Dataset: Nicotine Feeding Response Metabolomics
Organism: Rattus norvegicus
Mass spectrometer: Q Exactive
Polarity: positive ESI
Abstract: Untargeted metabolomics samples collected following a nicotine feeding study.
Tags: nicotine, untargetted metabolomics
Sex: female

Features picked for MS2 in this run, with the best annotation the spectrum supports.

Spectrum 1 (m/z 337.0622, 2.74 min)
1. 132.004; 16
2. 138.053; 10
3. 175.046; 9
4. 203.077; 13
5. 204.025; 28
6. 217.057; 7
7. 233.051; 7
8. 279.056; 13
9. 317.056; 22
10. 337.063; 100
Unassigned.

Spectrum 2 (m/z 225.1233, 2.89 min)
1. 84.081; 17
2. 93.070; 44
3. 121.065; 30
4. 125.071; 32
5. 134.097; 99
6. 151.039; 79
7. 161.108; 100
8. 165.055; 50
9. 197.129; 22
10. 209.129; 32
Assigned ions: 165.055 C9H9O3+, 161.108 C10H13N2+, 151.039 C8H7O3+, 134.097 C9H12N+, 125.071 C6H9N2O+, 93.070 C7H9+. Composition C11H17N2O3+; not identified further. Estimated probability 0.98.

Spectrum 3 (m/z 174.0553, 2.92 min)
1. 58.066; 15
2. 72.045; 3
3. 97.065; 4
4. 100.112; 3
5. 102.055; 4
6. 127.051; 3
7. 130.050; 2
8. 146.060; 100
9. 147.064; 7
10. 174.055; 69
Likely formula C10H7NO2 ([M+H]+, ion C10H8NO2+). Estimated probability 0.96.
Ranked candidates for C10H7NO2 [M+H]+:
0.42 2-quinolinecarboxylic acid, O=C(O)c1ccc2ccccc2n1
0.58 other

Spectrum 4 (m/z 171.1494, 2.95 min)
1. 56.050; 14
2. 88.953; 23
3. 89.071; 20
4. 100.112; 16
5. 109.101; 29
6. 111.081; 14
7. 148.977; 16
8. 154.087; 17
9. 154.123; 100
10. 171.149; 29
Assigned ions: 154.123 C9H16NO+, 111.081 C7H11O+, 109.101 C8H13+, 100.112 C6H14N+, 89.071 C3H9N2O+, 56.050 C3H6N+. Likely formula C9H18N2O ([M+H]+, ion C9H19N2O+). Estimated probability 0.91.

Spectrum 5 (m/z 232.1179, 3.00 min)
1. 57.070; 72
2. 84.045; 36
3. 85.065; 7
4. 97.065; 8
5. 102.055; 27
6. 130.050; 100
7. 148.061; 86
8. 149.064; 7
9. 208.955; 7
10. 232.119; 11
Fragments: 148.061 C5H10NO4+, 130.050 C5H8NO3+. Likely formula C10H17NO5 ([M+H]+, ion C10H18NO5+). Estimated probability 0.98.
Ranked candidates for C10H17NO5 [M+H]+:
0.32 CC(C)CC(=O)NC(CCC(=O)O)C(=O)O
0.03 Glu-C5:0, CCCCC(=O)NC(CCC(=O)O)C(=O)O (in silico)
0.65 other
